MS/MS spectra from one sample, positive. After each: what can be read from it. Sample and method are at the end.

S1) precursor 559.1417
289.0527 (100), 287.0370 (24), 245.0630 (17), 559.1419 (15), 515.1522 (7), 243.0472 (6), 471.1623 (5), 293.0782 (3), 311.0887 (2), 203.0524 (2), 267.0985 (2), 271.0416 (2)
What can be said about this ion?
Likely formula C25H28O13 ([M+Na]+, ion C25H28NaO13+). Retention time: 5.9 min.
Peaks: 243.0472 C8H12NaO7+; 245.0630 C8H14NaO7+; 287.0370 C9H12NaO9+; 289.0527 C9H14NaO9+; 471.1623 C23H28NaO9+ (C2O4 lost); 515.1522 C24H28NaO11+ (CO2 lost); 559.1419 C25H28NaO13+ (precursor)

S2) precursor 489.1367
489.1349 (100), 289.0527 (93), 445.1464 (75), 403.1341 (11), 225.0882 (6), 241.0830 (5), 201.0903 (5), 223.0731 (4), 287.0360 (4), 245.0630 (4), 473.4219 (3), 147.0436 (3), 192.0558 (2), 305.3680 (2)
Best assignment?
Likely formula C22H26O11 ([M+Na]+, ion C22H26NaO11+). Retention time: 5.2 min.
Peaks: 201.0903 C13H13O2+; 223.0731 C13H12NaO2+; 225.0882 C13H14NaO2+; 241.0830 C13H14NaO3+; 245.0630 C8H14NaO7+; 289.0527 C9H14NaO9+; 445.1464 C21H26NaO9+ (CO2 lost); 489.1349 C22H26NaO11+ (precursor)

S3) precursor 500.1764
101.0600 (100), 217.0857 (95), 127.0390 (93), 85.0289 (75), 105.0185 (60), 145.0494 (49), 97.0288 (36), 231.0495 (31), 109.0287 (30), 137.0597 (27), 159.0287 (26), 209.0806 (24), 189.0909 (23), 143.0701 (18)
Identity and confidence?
Likely formula C22H26O12 ([M+NH4]+, ion C22H30NO12+). Retention time: 5.6 min.
Peaks: 85.0289 C4H5O2+; 97.0288 C5H5O2+; 101.0600 C5H9O2+; 105.0185 C3H5O4+; 109.0287 C6H5O2+; 127.0390 C6H7O3+; 137.0597 C8H9O2+; 143.0701 C7H11O3+; 145.0494 C6H9O4+; 159.0287 C6H7O5+; 189.0909 C12H13O2+; 209.0806 C11H13O4+; 217.0857 C13H13O3+; 231.0495 C9H11O7+

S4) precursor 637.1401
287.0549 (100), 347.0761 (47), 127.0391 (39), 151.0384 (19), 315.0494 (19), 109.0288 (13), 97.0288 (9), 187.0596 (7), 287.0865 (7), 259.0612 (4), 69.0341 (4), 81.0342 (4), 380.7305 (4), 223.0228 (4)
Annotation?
Ion formula probably C28H29O17+. Retention time: 5.3 min.
Peaks: 69.0341 C4H5O+; 97.0288 C5H5O2+; 109.0288 C6H5O2+; 127.0391 C6H7O3+; 151.0384 C8H7O3+; 187.0596 C8H11O5+; 259.0612 C14H11O5+; 287.0549 C15H11O6+; 315.0494 C16H11O7+; 347.0761 C17H15O8+

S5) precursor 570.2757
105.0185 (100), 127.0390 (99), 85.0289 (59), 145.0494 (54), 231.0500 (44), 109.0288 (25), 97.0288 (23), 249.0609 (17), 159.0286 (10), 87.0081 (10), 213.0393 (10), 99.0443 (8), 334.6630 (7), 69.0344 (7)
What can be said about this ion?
Likely formula C24H40O14 ([M+NH4]+, ion C24H44NO14+). Retention time: 5.7 min.
Peaks: 69.0344 C4H5O+; 85.0289 C4H5O2+; 87.0081 C3H3O3+; 97.0288 C5H5O2+; 99.0443 C5H7O2+; 105.0185 C3H5O4+; 109.0288 C6H5O2+; 127.0390 C6H7O3+; 145.0494 C6H9O4+; 159.0286 C6H7O5+; 213.0393 C9H9O6+; 231.0500 C9H11O7+; 249.0609 C9H13O8+

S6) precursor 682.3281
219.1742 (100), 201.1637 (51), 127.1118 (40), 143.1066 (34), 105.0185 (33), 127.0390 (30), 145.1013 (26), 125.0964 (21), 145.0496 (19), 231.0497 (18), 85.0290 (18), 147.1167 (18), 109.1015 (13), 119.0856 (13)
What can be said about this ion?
Likely formula C30H48O16 ([M+NH4]+, ion C30H52NO16+). Retention time: 4.6 min.
Peaks: 85.0290 C4H5O2+; 105.0185 C3H5O4+; 109.1015 C8H13+; 119.0856 C9H11+; 125.0964 C8H13O+; 127.0390 C6H7O3+; 127.1118 C8H15O+; 143.1066 C8H15O2+; 145.0496 C6H9O4+; 145.1013 C11H13+; 147.1167 C11H15+; 201.1637 C15H21+; 219.1742 C15H23O+; 231.0497 C9H11O7+

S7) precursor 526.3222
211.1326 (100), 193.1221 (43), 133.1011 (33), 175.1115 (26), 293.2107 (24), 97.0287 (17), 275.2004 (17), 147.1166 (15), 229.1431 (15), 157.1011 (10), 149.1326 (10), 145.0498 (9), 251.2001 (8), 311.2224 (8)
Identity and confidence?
Likely formula C24H44O11 ([M+NH4]+, ion C24H48NO11+). Retention time: 4.8 min.
Peaks: 97.0287 C5H5O2+; 133.1011 C10H13+; 145.0498 C6H9O4+; 147.1166 C11H15+; 149.1326 C11H17+; 157.1011 C12H13+; 175.1115 C12H15O+; 193.1221 C12H17O2+; 211.1326 C12H19O3+; 229.1431 C12H21O4+; 251.2001 C16H27O2+; 275.2004 C18H27O2+

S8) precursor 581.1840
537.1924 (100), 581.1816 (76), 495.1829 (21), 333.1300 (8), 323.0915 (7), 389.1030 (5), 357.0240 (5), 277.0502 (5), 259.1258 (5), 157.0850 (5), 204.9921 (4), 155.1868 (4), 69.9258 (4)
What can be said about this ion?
Likely formula C25H34O14 ([M+Na]+, ion C25H34NaO14+). Retention time: 5.3 min.
Peaks: 277.0502 C17H9O4+; 333.1300 C16H22NaO6+; 495.1829 C22H32NaO11+ (C3H2O3 lost); 537.1924 C24H34NaO12+ (CO2 lost); 581.1816 C25H34NaO14+ (precursor)

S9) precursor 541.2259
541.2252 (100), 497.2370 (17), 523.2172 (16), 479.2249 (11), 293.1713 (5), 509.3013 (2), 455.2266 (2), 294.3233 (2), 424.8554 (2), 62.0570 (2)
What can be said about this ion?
Likely formula C24H38O12 ([M+Na]+, ion C24H38NaO12+). Retention time: 3.7 min.
Peaks: 293.1713 C15H26NaO4+; 455.2266 C21H36NaO9+ (C3H2O3 lost); 479.2249 C23H36NaO9+ (CH2O3 lost); 497.2370 C23H38NaO10+ (CO2 lost); 523.2172 C24H36NaO11+ (H2O lost); 541.2252 C24H38NaO12+ (precursor)

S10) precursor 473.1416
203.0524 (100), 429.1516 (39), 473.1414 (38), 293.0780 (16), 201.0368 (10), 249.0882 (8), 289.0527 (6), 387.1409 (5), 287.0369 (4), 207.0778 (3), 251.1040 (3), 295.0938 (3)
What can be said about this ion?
Likely formula C22H26O10 ([M+Na]+, ion C22H26NaO10+). Retention time: 5.7 min.
Peaks: 201.0368 C6H10NaO6+; 203.0524 C6H12NaO6+; 249.0882 C15H14NaO2+; 289.0527 C9H14NaO9+ (C13H12O lost); 293.0780 C16H14NaO4+ (C6H12O6 lost); 387.1409 C19H24NaO7+ (C3H2O3 lost); 429.1516 C21H26NaO8+ (CO2 lost); 473.1414 C22H26NaO10+ (precursor)
Structure candidates for C22H26O10 [M+Na]+, most likely first: CC#CC#CC#CC=CCCC(COC(=O)CC(=O)O)OC1OC(CO)C(O)C(O)C1O (0.18); none of these (0.82)

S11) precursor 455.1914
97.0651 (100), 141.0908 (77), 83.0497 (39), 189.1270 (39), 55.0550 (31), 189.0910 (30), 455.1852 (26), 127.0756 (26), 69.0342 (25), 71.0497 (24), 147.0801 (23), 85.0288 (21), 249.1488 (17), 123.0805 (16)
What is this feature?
The ion is C22H31O10+. Retention time: 5.7 min.
Peaks: 55.0550 C4H7+; 69.0342 C4H5O+; 71.0497 C4H7O+; 83.0497 C5H7O+; 85.0288 C4H5O2+; 97.0651 C6H9O+; 123.0805 C8H11O+; 127.0756 C7H11O2+; 141.0908 C8H13O2+; 147.0801 C10H11O+; 189.0910 C12H13O2+; 189.1270 C13H17O+; 249.1488 C15H21O3+

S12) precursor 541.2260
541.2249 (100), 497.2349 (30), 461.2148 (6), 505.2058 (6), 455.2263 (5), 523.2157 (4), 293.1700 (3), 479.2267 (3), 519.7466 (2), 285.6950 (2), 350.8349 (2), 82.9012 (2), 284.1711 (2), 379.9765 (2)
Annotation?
Likely formula C24H38O12 ([M+Na]+, ion C24H38NaO12+). Retention time: 4.5 min.
Peaks: 455.2263 C21H36NaO9+ (C3H2O3 lost); 461.2148 C23H34NaO8+ (CH4O4 lost); 479.2267 C23H36NaO9+ (CH2O3 lost); 497.2349 C23H38NaO10+ (CO2 lost); 523.2157 C24H36NaO11+ (H2O lost); 541.2249 C24H38NaO12+ (precursor)

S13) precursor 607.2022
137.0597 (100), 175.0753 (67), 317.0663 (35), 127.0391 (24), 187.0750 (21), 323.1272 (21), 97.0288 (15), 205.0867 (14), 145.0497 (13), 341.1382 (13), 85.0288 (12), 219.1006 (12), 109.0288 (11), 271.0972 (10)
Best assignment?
Likely formula C29H34O14 ([M+H]+, ion C29H35O14+). Class: Lignan glycosides. Retention time: 5.0 min.
Peaks: 85.0288 C4H5O2+; 97.0288 C5H5O2+; 109.0288 C6H5O2+; 127.0391 C6H7O3+; 137.0597 C8H9O2+; 145.0497 C6H9O4+; 175.0753 C11H11O2+; 187.0750 C12H11O2+; 205.0867 C12H13O3+; 271.0972 C16H15O4+; 317.0663 C16H13O7+; 323.1272 C20H19O4+; 341.1382 C20H21O5+
Structure candidates for C29H34O14 [M+H]+, most likely first: COc1cc(C2OCC3C(c4ccc(OC5OC(COC(=O)CC(=O)O)C(O)C(O)C5O)c(OC)c4)OCC23)ccc1O (in silico) (0.15); none of these (0.85)

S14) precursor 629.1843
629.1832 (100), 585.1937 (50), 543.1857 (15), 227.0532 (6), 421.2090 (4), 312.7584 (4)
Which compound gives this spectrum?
Likely formula C29H34O14 ([M+Na]+, ion C29H34NaO14+). Retention time: 5.0 min.
Peaks: 227.0532 C8H12NaO6+; 585.1937 C28H34NaO12+ (CO2 lost); 629.1832 C29H34NaO14+ (precursor)

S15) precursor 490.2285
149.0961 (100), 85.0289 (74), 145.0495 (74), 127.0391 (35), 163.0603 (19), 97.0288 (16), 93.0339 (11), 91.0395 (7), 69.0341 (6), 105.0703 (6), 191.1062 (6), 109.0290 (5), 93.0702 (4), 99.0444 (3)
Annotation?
Level 3: related to the [M+NH4]+ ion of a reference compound, C=CCc1ccc(OC2OC(COC3OC(CO)C(O)C(O)C3O)C(O)C(O)C2O)c(O)c1, with +CH2 -O (-1.9793 Da). (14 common, 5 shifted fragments) Formula C22H32O11, [M+NH4]+. Treat the relationship as a lead only. Retention time: 5.1 min.
Peaks: 69.0341 C4H5O+; 85.0289 C4H5O2+; 91.0395 C3H7O3+; 97.0288 C5H5O2+; 99.0444 C5H7O2+; 105.0703 C8H9+; 109.0290 C6H5O2+; 127.0391 C6H7O3+; 145.0495 C6H9O4+; 149.0961 C10H13O+; 163.0603 C6H11O5+

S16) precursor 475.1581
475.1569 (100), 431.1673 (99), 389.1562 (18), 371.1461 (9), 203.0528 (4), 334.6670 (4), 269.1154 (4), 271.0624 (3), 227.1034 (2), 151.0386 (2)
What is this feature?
Likely formula C22H28O10 ([M+Na]+, ion C22H28NaO10+). Retention time: 5.8 min.
Peaks: 371.1461 C19H24NaO6+ (C3H4O4 lost); 389.1562 C19H26NaO7+ (C3H2O3 lost); 431.1673 C21H28NaO8+ (CO2 lost); 475.1569 C22H28NaO10+ (precursor)

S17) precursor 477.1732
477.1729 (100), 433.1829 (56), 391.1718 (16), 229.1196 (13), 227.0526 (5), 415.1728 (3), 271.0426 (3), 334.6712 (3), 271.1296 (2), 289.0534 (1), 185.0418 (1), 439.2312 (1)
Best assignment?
Likely formula C22H30O10 ([M+Na]+, ion C22H30NaO10+). Retention time: 5.7 min.
Peaks: 227.0526 C8H12NaO6+; 229.1196 C13H18NaO2+; 271.0426 C9H12NaO8+; 391.1718 C19H28NaO7+ (C3H2O3 lost); 415.1728 C21H28NaO7+ (CH2O3 lost); 433.1829 C21H30NaO8+ (CO2 lost); 477.1729 C22H30NaO10+ (precursor)

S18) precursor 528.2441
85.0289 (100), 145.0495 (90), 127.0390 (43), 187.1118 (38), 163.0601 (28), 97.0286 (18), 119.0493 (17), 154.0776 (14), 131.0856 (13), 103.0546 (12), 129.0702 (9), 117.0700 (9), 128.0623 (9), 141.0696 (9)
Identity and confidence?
Likely formula C25H34O11 ([M+NH4]+, ion C25H38NO11+). Retention time: 5.7 min.
Peaks: 85.0289 C4H5O2+; 97.0286 C5H5O2+; 103.0546 C8H7+; 117.0700 C9H9+; 119.0493 C8H7O+; 127.0390 C6H7O3+; 129.0702 C10H9+; 131.0856 C10H11+; 141.0696 C11H9+; 145.0495 C6H9O4+; 154.0776 C12H10+•; 163.0601 C6H11O5+; 187.1118 C13H15O+

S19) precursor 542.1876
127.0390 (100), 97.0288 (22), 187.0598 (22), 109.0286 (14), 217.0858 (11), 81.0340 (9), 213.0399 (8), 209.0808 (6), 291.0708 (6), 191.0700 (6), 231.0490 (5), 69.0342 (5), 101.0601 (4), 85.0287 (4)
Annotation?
Likely formula C24H28O13 ([M+NH4]+, ion C24H32NO13+). Retention time: 6.0 min.
Peaks: 69.0342 C4H5O+; 81.0340 C5H5O+; 97.0288 C5H5O2+; 101.0601 C5H9O2+; 109.0286 C6H5O2+; 127.0390 C6H7O3+; 187.0598 C8H11O5+; 191.0700 C11H11O3+; 209.0808 C11H13O4+; 213.0399 C9H9O6+; 217.0858 C13H13O3+; 231.0490 C9H11O7+; 291.0708 C11H15O9+

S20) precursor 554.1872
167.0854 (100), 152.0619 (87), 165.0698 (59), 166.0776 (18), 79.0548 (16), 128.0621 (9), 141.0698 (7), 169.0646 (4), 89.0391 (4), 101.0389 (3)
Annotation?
Likely formula C25H28O13 ([M+NH4]+, ion C25H32NO13+). Another ion of the same compound would help confirm this. Retention time: 5.9 min.
Peaks: 79.0548 C6H7+; 89.0391 C7H5+; 141.0698 C11H9+; 152.0619 C12H8+•; 165.0698 C13H9+; 166.0776 C13H10+•; 167.0854 C13H11+; 169.0646 C12H9O+

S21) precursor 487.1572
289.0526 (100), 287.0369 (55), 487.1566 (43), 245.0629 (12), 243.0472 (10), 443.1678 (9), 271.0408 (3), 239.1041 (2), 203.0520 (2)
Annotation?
Likely formula C23H28O10 ([M+Na]+, ion C23H28NaO10+). Class: Fatty Acyls. Retention time: 5.8 min.
Peaks: 243.0472 C8H12NaO7+; 245.0629 C8H14NaO7+; 287.0369 C9H12NaO9+; 289.0526 C9H14NaO9+ (C14H14O lost); 443.1678 C22H28NaO8+ (CO2 lost); 487.1566 C23H28NaO10+ (precursor)

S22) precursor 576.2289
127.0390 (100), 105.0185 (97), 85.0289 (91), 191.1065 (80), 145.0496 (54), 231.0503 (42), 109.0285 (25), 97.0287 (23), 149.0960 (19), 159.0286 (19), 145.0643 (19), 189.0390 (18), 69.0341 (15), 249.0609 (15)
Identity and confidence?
Likely formula C25H34O14 ([M+NH4]+, ion C25H38NO14+). Retention time: 5.4 min.
Peaks: 69.0341 C4H5O+; 85.0289 C4H5O2+; 97.0287 C5H5O2+; 105.0185 C3H5O4+; 109.0285 C6H5O2+; 127.0390 C6H7O3+; 145.0496 C6H9O4+; 145.0643 C10H9O+; 149.0960 C10H13O+; 159.0286 C6H7O5+; 189.0390 C7H9O6+; 191.1065 C12H15O2+; 231.0503 C9H11O7+; 249.0609 C9H13O8+

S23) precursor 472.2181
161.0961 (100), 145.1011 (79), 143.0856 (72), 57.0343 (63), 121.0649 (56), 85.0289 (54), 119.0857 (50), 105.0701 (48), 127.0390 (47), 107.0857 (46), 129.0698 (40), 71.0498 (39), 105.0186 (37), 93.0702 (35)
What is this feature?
Likely formula C22H30O10 ([M+NH4]+, ion C22H34NO10+). Retention time: 5.4 min.
Peaks: 57.0343 C3H5O+; 71.0498 C4H7O+; 85.0289 C4H5O2+; 93.0702 C7H9+; 105.0186 C3H5O4+; 105.0701 C8H9+; 107.0857 C8H11+; 119.0857 C9H11+; 121.0649 C8H9O+; 127.0390 C6H7O3+; 129.0698 C10H9+; 143.0856 C11H11+; 145.1011 C11H13+; 161.0961 C11H13O+

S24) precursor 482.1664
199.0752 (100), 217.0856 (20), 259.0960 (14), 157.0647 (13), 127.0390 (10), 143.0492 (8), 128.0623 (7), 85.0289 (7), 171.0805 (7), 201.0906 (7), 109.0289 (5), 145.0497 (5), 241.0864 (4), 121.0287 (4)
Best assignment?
Likely formula C22H24O11 ([M+NH4]+, ion C22H28NO11+). Retention time: 5.5 min.
Peaks: 85.0289 C4H5O2+; 109.0289 C6H5O2+; 121.0287 C7H5O2+; 127.0390 C6H7O3+; 143.0492 C10H7O+; 145.0497 C6H9O4+; 157.0647 C11H9O+; 171.0805 C12H11O+; 199.0752 C13H11O2+; 201.0906 C13H13O2+; 217.0856 C13H13O3+; 241.0864 C15H13O3+; 259.0960 C15H15O4+

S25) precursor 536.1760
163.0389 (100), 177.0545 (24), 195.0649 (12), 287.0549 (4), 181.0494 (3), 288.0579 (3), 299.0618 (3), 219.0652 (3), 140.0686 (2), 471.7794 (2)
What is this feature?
The ion is C25H30NO12+. Retention time: 5.2 min.
Peaks: 163.0389 C9H7O3+; 177.0545 C10H9O3+; 195.0649 C10H11O4+

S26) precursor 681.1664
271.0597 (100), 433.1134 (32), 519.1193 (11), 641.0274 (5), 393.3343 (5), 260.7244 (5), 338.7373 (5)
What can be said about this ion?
The ion is C30H33O18+. Retention time: 4.3 min.
Peaks: 271.0597 C15H11O5+; 433.1134 C21H21O10+
Structure candidates for C30H32O18 [M+H]+, most likely first: O=C(O)CC(=O)OCC1OC(Oc2ccc(-c3cc(=O)c4c(O)cc(OC5OC(CO)C(O)C(O)C5O)cc4o3)cc2)C(O)C(O)C1O (0.20); O=C(O)CC(=O)OCC1OC(Oc2ccc(-c3coc4cc(OC5OC(CO)C(O)C(O)C5O)cc(O)c4c3=O)cc2)C(O)C(O)C1O (0.04); none of these (0.76)

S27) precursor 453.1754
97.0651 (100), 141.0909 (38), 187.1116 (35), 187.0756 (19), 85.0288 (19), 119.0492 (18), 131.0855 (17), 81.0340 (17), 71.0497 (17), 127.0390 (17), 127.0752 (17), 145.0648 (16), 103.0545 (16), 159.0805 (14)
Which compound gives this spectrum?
The ion is C22H29O10+. Retention time: 5.6 min.
Peaks: 71.0497 C4H7O+; 81.0340 C5H5O+; 85.0288 C4H5O2+; 97.0651 C6H9O+; 103.0545 C8H7+; 119.0492 C8H7O+; 127.0390 C6H7O3+; 127.0752 C7H11O2+; 131.0855 C10H11+; 141.0909 C8H13O2+; 145.0648 C10H9O+; 159.0805 C11H11O+; 187.0756 C12H11O2+; 187.1116 C13H15O+

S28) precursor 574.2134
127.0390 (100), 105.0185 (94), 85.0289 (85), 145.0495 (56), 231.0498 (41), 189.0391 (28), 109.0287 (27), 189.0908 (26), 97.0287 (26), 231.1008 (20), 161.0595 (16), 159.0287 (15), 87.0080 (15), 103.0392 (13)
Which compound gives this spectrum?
Likely formula C25H32O14 ([M+NH4]+, ion C25H36NO14+). Retention time: 5.3 min.
Peaks: 85.0289 C4H5O2+; 87.0080 C3H3O3+; 97.0287 C5H5O2+; 103.0392 C4H7O3+; 105.0185 C3H5O4+; 109.0287 C6H5O2+; 127.0390 C6H7O3+; 145.0495 C6H9O4+; 159.0287 C6H7O5+; 161.0595 C10H9O2+; 189.0391 C7H9O6+; 189.0908 C12H13O2+; 231.0498 C9H11O7+; 231.1008 C14H15O3+

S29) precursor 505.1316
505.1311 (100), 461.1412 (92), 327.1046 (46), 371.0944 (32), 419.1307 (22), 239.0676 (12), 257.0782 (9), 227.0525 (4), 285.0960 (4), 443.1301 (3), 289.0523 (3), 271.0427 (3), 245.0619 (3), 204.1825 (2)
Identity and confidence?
Likely formula C22H26O12 ([M+Na]+, ion C22H26NaO12+). Retention time: 5.6 min.
Peaks: 227.0525 C8H12NaO6+; 239.0676 C13H12NaO3+; 257.0782 C13H14NaO4+; 327.1046 C13H20NaO8+ (C9H6O4 lost); 371.0944 C14H20NaO10+ (C8H6O2 lost); 419.1307 C19H24NaO9+ (C3H2O3 lost); 461.1412 C21H26NaO10+ (CO2 lost); 505.1311 C22H26NaO12+ (precursor)

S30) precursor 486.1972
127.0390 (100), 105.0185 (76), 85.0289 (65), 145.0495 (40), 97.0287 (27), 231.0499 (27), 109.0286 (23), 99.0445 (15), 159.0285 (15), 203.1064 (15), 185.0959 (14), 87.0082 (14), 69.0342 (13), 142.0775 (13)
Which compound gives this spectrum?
Likely formula C22H28O11 ([M+NH4]+, ion C22H32NO11+). Retention time: 5.0 min.
Peaks: 69.0342 C4H5O+; 85.0289 C4H5O2+; 87.0082 C3H3O3+; 97.0287 C5H5O2+; 99.0445 C5H7O2+; 105.0185 C3H5O4+; 109.0286 C6H5O2+; 127.0390 C6H7O3+; 142.0775 C11H10+•; 145.0495 C6H9O4+; 159.0285 C6H7O5+; 185.0959 C13H13O+; 203.1064 C13H15O2+; 231.0499 C9H11O7+

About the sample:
Sample origin: Matricaria chamomilla var. recutita
MS platform: Orbitrap Fusion
Material: flower
Setting: botanical garden, adult live plants
Dataset: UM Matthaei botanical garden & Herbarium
Tags: Plant peptides
